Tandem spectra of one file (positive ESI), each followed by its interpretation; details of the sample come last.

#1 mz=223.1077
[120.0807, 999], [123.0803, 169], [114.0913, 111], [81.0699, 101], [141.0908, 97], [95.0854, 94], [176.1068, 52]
Likely formula C11H14N2O3 ([M+H]+, ion C11H15N2O3+). Likely class: Carboxylic acids and derivatives. It comes off at 0.6 min.
Fragment ions: 81.0699: C6H9+; 95.0854: C7H11+; 114.0913: C6H12NO+; 120.0807: C8H10N+; 123.0803: C8H11O+; 141.0908: C8H13O2+ loss of C3H2N2O

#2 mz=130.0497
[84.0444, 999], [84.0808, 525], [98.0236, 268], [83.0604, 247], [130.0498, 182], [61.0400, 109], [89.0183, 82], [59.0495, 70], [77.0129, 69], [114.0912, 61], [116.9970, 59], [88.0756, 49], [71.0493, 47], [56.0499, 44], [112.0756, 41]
The ion is C5H8NO3+. It comes off at 0.6 min.
Fragment ions: 56.0499: C3H6N+ loss of C2H2O3; 59.0495: C3H7O+ loss of C2HNO2; 71.0493: C4H7O+ loss of CHNO2; 84.0444: C4H6NO+ loss of CH2O2; 98.0236: C4H4NO2+ loss of CH4O; 130.0498: C5H8NO3+ precursor

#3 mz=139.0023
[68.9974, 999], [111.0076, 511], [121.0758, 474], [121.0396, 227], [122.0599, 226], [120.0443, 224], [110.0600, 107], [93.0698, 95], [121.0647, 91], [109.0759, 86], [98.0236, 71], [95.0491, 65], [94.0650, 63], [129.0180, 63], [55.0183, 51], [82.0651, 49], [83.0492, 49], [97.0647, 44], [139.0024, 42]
The ion is C6H3O4+. It comes off at 0.7 min.
Fragment ions: 55.0183: C3H3O+ loss of C3O3; 68.9974: C3HO2+ loss of C3H2O2; 111.0076: C5H3O3+ loss of CO; 139.0024: C6H3O4+ precursor

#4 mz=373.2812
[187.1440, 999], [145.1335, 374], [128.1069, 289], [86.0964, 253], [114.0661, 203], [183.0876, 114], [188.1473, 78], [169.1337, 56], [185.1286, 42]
The ion is C18H37N4O4+. Likely class: Carboxylic acids and derivatives. It comes off at 0.7 min.
Fragment ions: 86.0964: C5H12N+; 114.0661: C4H8N3O+; 128.1069: C7H14NO+; 145.1335: C7H17N2O+; 169.1337: C9H17N2O+; 183.0876: C7H11N4O2+; 185.1286: C9H17N2O2+; 187.1440: C9H19N2O2+

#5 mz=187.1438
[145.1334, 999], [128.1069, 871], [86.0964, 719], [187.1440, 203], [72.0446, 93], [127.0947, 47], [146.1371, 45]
C9H18N2O2, seen as [M+H]+. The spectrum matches N-(5-acetamidopentyl)acetamide, CC(=O)NCCCCCNC(C)=O (MSI level 2). Isomers are not excluded. It comes off at 0.7 min.
Fragment ions: 72.0446: C3H6NO+; 86.0964: C5H12N+; 128.1069: C7H14NO+ from *CCCCCNC(C)=O; 145.1334: C7H17N2O+ loss of C2H2O; 187.1440: C9H19N2O2+ precursor

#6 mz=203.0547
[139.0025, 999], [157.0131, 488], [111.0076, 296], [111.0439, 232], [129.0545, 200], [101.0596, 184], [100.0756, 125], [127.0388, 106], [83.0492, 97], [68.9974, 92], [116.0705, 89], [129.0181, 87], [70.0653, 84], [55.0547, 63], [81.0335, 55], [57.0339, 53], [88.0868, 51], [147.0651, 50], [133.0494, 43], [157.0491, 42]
The ion is C8H11O6+. It comes off at 0.7 min.
Fragment ions: 55.0547: C4H7+; 57.0339: C3H5O+; 68.9974: C3HO2+; 81.0335: C5H5O+; 83.0492: C5H7O+; 101.0596: C5H9O2+; 111.0076: C5H3O3+ loss of C3H8O3; 111.0439: C6H7O2+ loss of C2H4O4; 127.0388: C6H7O3+ loss of C2H4O3; 129.0181: C5H5O4+ loss of C3H6O2; 129.0545: C6H9O3+ loss of C2H2O3; 133.0494: C5H9O4+ loss of C3H2O2; 147.0651: C6H11O4+ loss of C2O2; 157.0131: C6H5O5+ loss of C2H6O; 157.0491: C7H9O4+ loss of CH2O2

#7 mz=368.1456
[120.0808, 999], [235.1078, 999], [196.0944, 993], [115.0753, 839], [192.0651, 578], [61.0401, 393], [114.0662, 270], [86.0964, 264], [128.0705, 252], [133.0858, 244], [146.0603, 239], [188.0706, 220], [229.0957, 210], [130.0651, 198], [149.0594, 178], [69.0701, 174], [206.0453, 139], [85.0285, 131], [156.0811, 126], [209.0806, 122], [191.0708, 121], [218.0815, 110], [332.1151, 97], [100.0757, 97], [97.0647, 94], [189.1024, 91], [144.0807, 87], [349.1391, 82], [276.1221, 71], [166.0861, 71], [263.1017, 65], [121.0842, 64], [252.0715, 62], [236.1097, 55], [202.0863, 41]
Likely formula C16H21N3O7 ([M+H]+, ion C16H22N3O7+). It comes off at 0.8 min.
Fragment ions: 69.0701: C5H9+; 85.0285: C4H5O2+; 86.0964: C5H12N+; 97.0647: C6H9O+; 100.0757: C5H10NO+; 114.0662: C4H8N3O+; 115.0753: C6H11O2+; 120.0808: C8H10N+; 128.0705: C6H10NO2+; 130.0651: C9H8N+; 133.0858: C6H13O3+; 144.0807: C10H10N+; 146.0603: C9H8NO+; 149.0594: C9H9O2+; 156.0811: C11H10N+; 166.0861: C9H12NO2+; 188.0706: C11H10NO2+; 189.1024: C11H13N2O+; 191.0708: C11H11O3+; 192.0651: C10H10NO3+; 202.0863: C12H12NO2+; 206.0453: C10H8NO4+; 209.0806: C11H13O4+; 218.0815: C12H12NO3+; 235.1078: C12H15N2O3+; 263.1017: C13H15N2O4+; 276.1221: C15H18NO4+ loss of CH4N2O3
Ranked candidates for C16H21N3O7 [M+H]+: Asp-Phe-Ser, NC(CC(=O)O)C(=O)NC(Cc1ccccc1)C(=O)NC(CO)C(=O)O: 0.49; Phe-Asp-Ser, NC(Cc1ccccc1)C(=O)NC(CC(=O)O)C(=O)NC(CO)C(=O)O: 0.04; not listed: 0.47

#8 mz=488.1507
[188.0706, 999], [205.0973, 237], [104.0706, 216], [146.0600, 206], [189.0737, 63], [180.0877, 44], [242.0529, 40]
Unassigned. It comes off at 0.8 min.

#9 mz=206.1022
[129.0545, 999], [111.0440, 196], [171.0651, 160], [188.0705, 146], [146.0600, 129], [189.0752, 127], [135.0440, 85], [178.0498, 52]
Likely formula C8H12O5 ([M+NH4]+, ion C8H16NO5+). It comes off at 0.9 min.
Fragment ions: 111.0440: C6H7O2+ loss of C2H9NO3; 129.0545: C6H9O3+ loss of C2H7NO2; 135.0440: C8H7O2+ loss of H9NO3; 171.0651: C8H11O4+ loss of H2O + NH3; 189.0752: C8H13O5+ loss of NH3
Ranked candidates for C8H12O5 [M+NH4]+: 2-[(2S,5R)-5-(carboxymethyl)oxolan-2-yl]acetic acid, O=C(O)CC1CCC(CC(=O)O)O1: 0.28; not listed: 0.72

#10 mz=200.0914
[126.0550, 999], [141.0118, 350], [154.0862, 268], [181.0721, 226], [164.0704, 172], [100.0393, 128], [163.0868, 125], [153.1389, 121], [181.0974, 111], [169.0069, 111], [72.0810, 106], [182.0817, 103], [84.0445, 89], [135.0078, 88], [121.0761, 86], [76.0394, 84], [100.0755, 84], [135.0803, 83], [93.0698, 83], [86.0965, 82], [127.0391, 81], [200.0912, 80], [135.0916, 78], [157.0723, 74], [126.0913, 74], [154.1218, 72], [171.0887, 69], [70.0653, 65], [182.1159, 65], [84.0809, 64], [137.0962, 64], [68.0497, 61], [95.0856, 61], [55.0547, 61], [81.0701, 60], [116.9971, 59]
The ion is C9H14NO4+. It comes off at 0.9 min.
Fragment ions: 55.0547: C4H7+; 68.0497: C4H6N+; 70.0653: C4H8N+; 72.0810: C4H10N+; 76.0394: C2H6NO2+; 81.0701: C6H9+; 84.0445: C4H6NO+; 84.0809: C5H10N+; 86.0965: C5H12N+; 93.0698: C7H9+; 95.0856: C7H11+; 100.0393: C4H6NO2+; 100.0755: C5H10NO+; 126.0550: C6H8NO2+ loss of C3H6O2; 126.0913: C7H12NO+ loss of C2H2O3; 127.0391: C6H7O3+ loss of C3H7NO; 154.0862: C8H12NO2+ loss of CH2O2; 164.0704: C9H10NO2+ loss of 2 H2O; 182.0817: C9H12NO3+ loss of H2O; 200.0912: C9H14NO4+ precursor

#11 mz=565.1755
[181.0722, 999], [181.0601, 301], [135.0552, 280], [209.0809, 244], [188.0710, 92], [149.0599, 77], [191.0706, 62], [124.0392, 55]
Unassigned. It comes off at 0.9 min.

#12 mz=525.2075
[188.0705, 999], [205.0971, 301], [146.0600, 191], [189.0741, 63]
No annotation. It comes off at 0.9 min.

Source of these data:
Organism or sample type: Homo sapiens
Acquired on: Q Exactive
Study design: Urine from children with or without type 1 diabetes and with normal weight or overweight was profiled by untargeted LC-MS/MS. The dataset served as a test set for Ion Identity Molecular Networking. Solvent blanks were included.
Sample metadata: clinical group: no diabetes, overweight; method: C18 RP-UHPLC, positive mode, Q Exactive; material: urine
Project: IIN - Seed Urine Data
MassIVE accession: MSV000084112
